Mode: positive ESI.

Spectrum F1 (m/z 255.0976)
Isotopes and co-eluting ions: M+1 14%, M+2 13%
strong (>30%): 255.0975 [C11H15N2O5+ (precursor)] 152.0707 [C8H10NO2+] 134.0602 [C8H8NO+]
medium (5-30%): 237.0854 209.0922 [C10H13N2O3+ (loss of CH2O2)] 198.0762 [C9H12NO4+ (loss of C2H3NO)] 124.0757 [C7H10NO+]
weak (<5%): 180.0662 [C9H10NO3+ (loss of C2H5NO2)] 109.0284 [C6H5O2+] 106.0650 [C7H8N+]
Identity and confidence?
Ion formula C11H15N2O5+; adduct and structure open. Class: Carboxylic acids and derivatives. Elutes at 3.3 min. CE 32.

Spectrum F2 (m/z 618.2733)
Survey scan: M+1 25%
strong (>30%): 618.2745 [C24H40N7O12+ (precursor)] 472.2044 [C19H30N5O9+] 357.1771 262.1034 [C9H16N3O6+] 244.0930 [C9H14N3O5+] 147.0767 [C5H11N2O3+] 133.0610 [C4H9N2O3+] 101.0711 [C4H9N2O+] 86.0965 [C5H12N+] 84.0445 [C4H6NO+]
What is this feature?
C24H40N7O12+; most likely C24H39N7O12 as [M+H]+. No structure assigned. Class: Polypeptides. Elutes at 3.2 min. CE 32.

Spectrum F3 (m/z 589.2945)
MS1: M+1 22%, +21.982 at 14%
strong (>30%): 589.2950 [C23H41N8O10+ (precursor)] 443.2251 [C18H31N6O7+] 258.1085 [C10H16N3O5+] 257.1241 171.1129 [C8H15N2O2+] 147.0767 [C5H11N2O3+] 101.0710 [C4H9N2O+] 86.0965 [C5H12N+] 84.0444 [C4H6NO+]
medium (5-30%): 130.0501 [C5H8NO3+]
What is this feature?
C23H41N8O10+; most likely C23H40N8O10 as [M+H]+. No structure assigned. Class: Polypeptides. Elutes at 3.2 min. CE 32.

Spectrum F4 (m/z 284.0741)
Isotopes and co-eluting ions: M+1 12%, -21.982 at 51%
strong (>30%): 284.0742 [C10H15NNaO7+ (precursor)]
weak (<5%): 224.0526 [C8H11NNaO5+ (loss of C2H4O2)] 215.0165 [C6H8NaO7+ (loss of C4H7N)] 194.0427 [C7H9NNaO4+ (loss of C3H6O3)] 187.0205 [C5H8NaO6+ (loss of C5H7NO)] 171.0263 [C5H8NaO5+] 169.0107 [C5H6NaO5+] 153.0158 [C5H6NaO4+] 124.9848 [C3H2NaO4+] 92.0471 [C4H7NNa+]
What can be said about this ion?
C10H15NNaO7+; most likely C10H15NO7 as [M+Na]+. No structure assigned. Elutes at 3.2 min. CE 32.
Ranked candidates for C10H15NO7 [M+Na]+: O=CC(O)C(O)C(O)C(=O)N1CCCC1C(=O)O (in silico): 0.06; COC(=O)C(O)C(O)C(=O)N1CCCC1C(=O)O (in silico): 0.04; something else: 0.90

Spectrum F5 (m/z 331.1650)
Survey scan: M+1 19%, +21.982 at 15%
strong (>30%): 166.0863 [C9H12NO2+] 120.0809 [C8H10N+]
weak (<5%): 149.0597 131.0495
What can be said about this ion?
Ion formula C18H23N2O4+; adduct and structure open. Class: Carboxylic acids and derivatives. Elutes at 3.3 min. CE 32.

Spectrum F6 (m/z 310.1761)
strong (>30%): 213.1235 [C10H17N2O3+ (loss of C5H7NO)] 147.0765 [C5H11N2O3+] 136.0759 [C8H10NO+] 130.0500 [C5H8NO3+] 70.0653 [C4H8N+]
medium (5-30%): 293.1138 195.1131 [C10H15N2O2+] 126.0551 [C6H8NO2+] 116.0707 [C5H10NO2+] 84.0444 [C4H6NO+]
Best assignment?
Ion formula C15H24N3O4+; adduct and structure open. Class: Polypeptides. Elutes at 3.3 min. CE 32.

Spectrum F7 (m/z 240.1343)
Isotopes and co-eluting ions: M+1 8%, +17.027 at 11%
strong (>30%): 129.1025 [C6H13N2O+]
medium (5-30%): 240.1345 [C11H18N3O3+ (precursor)] 222.1238 [C11H16N3O2+ (loss of H2O)] 84.0809 [C5H10N+] 84.0446 [C4H6NO+]
weak (<5%): 139.0871
Best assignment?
Ion formula C11H18N3O3+; adduct and structure open. Class: Carboxylic acids and derivatives. Elutes at 3.3 min. CE 32.

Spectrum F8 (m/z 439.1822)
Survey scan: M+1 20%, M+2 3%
strong (>30%): 310.1400 [C14H20N3O5+] 147.0765 [C5H11N2O3+] 136.0759 [C8H10NO+] 130.0501 [C5H8NO3+]
medium (5-30%): 439.1819 [C19H27N4O8+ (precursor)] 293.1128 [C14H17N2O5+] 276.0867 [C14H14NO5+] 84.0445 [C4H6NO+]
weak (<5%): 202.0869 [C12H12NO2+] 119.0495 [C8H7O+]
Best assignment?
C19H27N4O8+; most likely C19H26N4O8 as [M+H]+. No structure assigned. Class: Carboxylic acids and derivatives. Elutes at 3.3 min. CE 32.
Ranked candidates for C19H26N4O8 [M+H]+: NC(=O)CCC(NC(=O)C(Cc1ccc(O)cc1)NC(=O)CCC(N)C(=O)O)C(=O)O (in silico): 0.22; something else: 0.78

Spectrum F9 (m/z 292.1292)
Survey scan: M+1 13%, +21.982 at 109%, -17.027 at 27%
strong (>30%): 275.1028 [C14H15N2O4+ (loss of NH3)] 247.1077 [C13H15N2O3+ (loss of CH3NO)] 136.0758 [C8H10NO+] 107.0492 [C7H7O+]
medium (5-30%): 202.0857 [C12H12NO2+ (loss of C2H6N2O2)] 153.0662 [C7H9N2O2+] 84.0444 [C4H6NO+]
weak (<5%): 275.0332 261.8868 136.0512
Which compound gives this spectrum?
Ion formula C14H18N3O4+; adduct and structure open. Class: Carboxylic acids and derivatives. Elutes at 3.3 min. CE 32.
Ranked candidates for C14H17N3O4 [M+H]+: NC(=O)CCC1NC(=O)C(Cc2ccc(O)cc2)NC1=O (in silico): 0.12; something else: 0.88

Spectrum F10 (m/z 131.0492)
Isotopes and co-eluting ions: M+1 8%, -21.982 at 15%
strong (>30%): 103.0543 [C8H7+ (loss of CO)]
medium (5-30%): 131.0492 [C9H7O+ (precursor)]
weak (<5%): 104.0574
Identity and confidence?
Ion formula C9H7O+; adduct and structure open. Elutes at 3.3 min. CE 32.
Ranked candidates for C9H8O2 [M+H-H2O]+: Cinnamic acid, O=C(O)C=Cc1ccccc1: 0.30; something else: 0.70

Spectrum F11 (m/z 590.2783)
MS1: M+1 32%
strong (>30%): 590.2809 [C23H40N7O11+ (precursor)] 572.2661 [C23H38N7O10+ (loss of H2O)] 355.1238 244.0930 [C9H14N3O5+] 227.0668 226.0823 [C9H12N3O4+] 84.0444 [C4H6NO+]
medium (5-30%): 426.1980 354.1403 181.0611 [C8H9N2O3+]
What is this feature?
C23H40N7O11+; most likely C23H39N7O11 as [M+H]+. No structure assigned. Elutes at 3.2 min. CE 32.
Ranked candidates for C23H39N7O11 [M+H]+: CC(C)C(NC(=O)C(CCC(N)=O)NC(=O)C(CC(=O)O)NC(=O)C(N)CCC(N)=O)C(=O)NC(C(=O)O)C(C)O (in silico): 0.12; something else: 0.88

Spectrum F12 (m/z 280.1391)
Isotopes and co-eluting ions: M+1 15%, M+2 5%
strong (>30%): 280.1396 [C11H22NO7+ (precursor)] 234.1336 [C10H20NO5+ (loss of CH2O2)]
medium (5-30%): 221.0192 216.1237 [C10H18NO4+ (loss of CH2O2 + H2O)] 174.1126 [C8H16NO3+] 148.0608 [C5H10NO4+] 132.1018 [C6H14NO2+] 128.1069 [C7H14NO+] 86.0965 [C5H12N+] 70.0656 [C4H8N+]
Which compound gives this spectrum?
C11H22NO7+; most likely C11H21NO7 as [M+H]+. No structure assigned. Class: Carboxylic acids and derivatives. Elutes at 3.1 min. CE 32.

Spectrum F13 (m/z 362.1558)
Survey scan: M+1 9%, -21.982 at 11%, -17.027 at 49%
strong (>30%): 245.0773 [C9H13N2O6+] 233.1131 [C9H17N2O5+] 187.1078 [C8H15N2O3+] 130.0500 [C5H8NO3+] 118.0863 [C5H12NO2+] 88.0394 [C3H6NO2+] 84.0444 [C4H6NO+]
medium (5-30%): 198.0765 [C9H12NO4+] 152.0706 [C8H10NO2+] 72.0809 [C4H10N+]
Best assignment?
C14H24N3O8+; most likely C14H23N3O8 as [M+H]+. No structure assigned. Elutes at 3.1 min. CE 32.
Ranked candidates for C14H23N3O8 [M+H]+: CC(C)C(NC(=O)C(CC(=O)O)NC(=O)CCC(N)C(=O)O)C(=O)O (in silico): 0.11; something else: 0.89

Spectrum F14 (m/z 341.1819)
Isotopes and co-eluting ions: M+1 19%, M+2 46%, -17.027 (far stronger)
strong (>30%): 155.0814 [C7H11N2O2+] 127.0867 [C6H11N2O+] 70.0653 [C4H8N+]
medium (5-30%): 341.1832 [C15H25N4O5+ (precursor)] 252.1305 220.0634 187.1075 [C8H15N2O3+] 110.0713 [C5H8N3+] 84.0802 [C5H10N+]
weak (<5%): 129.1016
Best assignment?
C15H25N4O5+; most likely C15H24N4O5 as [M+H]+. No structure assigned. Class: Polypeptides. Elutes at 3.1 min. CE 32.

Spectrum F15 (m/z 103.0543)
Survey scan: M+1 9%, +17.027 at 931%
strong (>30%): 103.0543 [C8H7+ (precursor)]
medium (5-30%): 53.0390 [C4H5+ (loss of C4H2)]
weak (<5%): 95.0492 84.9595 81.0335 77.0388 [C6H5+ (loss of C2H2)] 55.0181 51.0235 [C4H3+ (loss of C4H4)]
Annotation?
Ion formula C8H7+; adduct and structure open. Possibly formed in the source. Elutes at 3.3 min. CE 32.

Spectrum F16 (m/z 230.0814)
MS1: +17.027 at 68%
strong (>30%): 230.0813 [C13H12NO3+ (precursor)] 202.0861 [C12H12NO2+ (loss of CO)] 184.0753 [C12H10NO+ (loss of CH2O2)] 170.0598 [C11H8NO+ (loss of C2H4O2)] 160.0759 [C10H10NO+ (loss of C3H2O2)] 156.0810 [C11H10N+ (loss of C2H2O3)]
medium (5-30%): 212.0707 [C13H10NO2+ (loss of H2O)] 183.0680 168.0808 [C12H10N+ (loss of CH2O3)] 158.0970 [C11H12N+ (loss of C2O3)]
Annotation?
Precursor ion composition C13H12NO3+; no structure assigned. Elutes at 3.2 min. CE 32.

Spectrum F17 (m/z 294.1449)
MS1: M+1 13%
strong (>30%): 294.1441 [C14H20N3O4+ (precursor)] 147.0766 [C5H11N2O3+] 130.0500 [C5H8NO3+] 120.0809 [C8H10N+ phenylalanine immonium]
medium (5-30%): 277.1183 [C14H17N2O4+ (loss of NH3)] 165.1024 [C9H13N2O+] 144.0811 84.0445 [C4H6NO+]
weak (<5%): 131.0496 [C9H7O+] 101.0712 [C4H9N2O+]
Best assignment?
[M+H]+ of Phe-Gln (C14H19N3O4); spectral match. NC(=O)CCC(NC(=O)C(N)Cc1ccccc1)C(=O)O. Elutes at 3.2 min. CE 32.

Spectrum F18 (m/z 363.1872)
strong (>30%): 234.1170 193.0818 [C6H13N2O5+] 188.1107 187.1078 [C8H15N2O3+] 143.1174 [C7H15N2O+] 130.0507 [C5H8NO3+] 110.0718 [C5H8N3+] 88.0398 [C3H6NO2+] 86.0965 [C5H12N+] 84.0444 [C4H6NO+]
Best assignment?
C14H27N4O7+; most likely C14H26N4O7 as [M+H]+. No structure assigned. Class: Polypeptides. Elutes at 3.2 min. CE 32.
Ranked candidates for C14H26N4O7 [M+H]+: CCC(C)C(NC(=O)CN)C(=O)NC(CO)C(=O)NC(CO)C(=O)O (in silico): 0.07; CC(C)CC(NC(=O)CN)C(=O)NC(CO)C(=O)NC(CO)C(=O)O (in silico): 0.04; something else: 0.89

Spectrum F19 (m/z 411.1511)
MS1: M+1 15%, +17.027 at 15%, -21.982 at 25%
strong (>30%): 251.1024 [C12H15N2O4+] 136.0758 [C8H10NO+]
medium (5-30%): 336.1213 279.0977 [C13H15N2O5+] 234.0746 217.0494 [C12H9O4+] 133.0611 [C4H9N2O3+] 110.0711 [C5H8N3+]
weak (<5%): 233.0907 205.0977 [C11H13N2O2+]
Best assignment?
C17H23N4O8+; most likely C17H22N4O8 as [M+H]+. No structure assigned. Class: Polypeptides. Elutes at 3.2 min. CE 32.
Ranked candidates for C17H22N4O8 [M+H]+: NC(CC(=O)O)C(=O)NC(Cc1ccc(O)cc1)C(=O)NCC(=O)NCC(=O)O (in silico): 0.21; something else: 0.79

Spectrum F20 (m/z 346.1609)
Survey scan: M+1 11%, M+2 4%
strong (>30%): 231.0977 [C9H15N2O5+] 217.1181 [C9H17N2O4+] 199.1078 [C9H15N2O3+] 116.0707 [C5H10NO2+] 74.0601 [C3H8NO+]
medium (5-30%): 328.1515 [C14H22N3O6+ (loss of H2O)] 114.0549 [C5H8NO2+] 102.0555 [C4H8NO2+] 84.0444 [C4H6NO+] 70.0652 [C4H8N+]
Identity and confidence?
C14H24N3O7+; most likely C14H23N3O7 as [M+H]+. No structure assigned. Class: Carboxylic acids and derivatives. Elutes at 3.3 min. CE 32.

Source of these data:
Source: Homo sapiens
Instrument: Thermo Q Exactive HF-X Orbitrap
Material: seminal plasma
Clinical group: low semen quality
Birth outcome: Live birth
Run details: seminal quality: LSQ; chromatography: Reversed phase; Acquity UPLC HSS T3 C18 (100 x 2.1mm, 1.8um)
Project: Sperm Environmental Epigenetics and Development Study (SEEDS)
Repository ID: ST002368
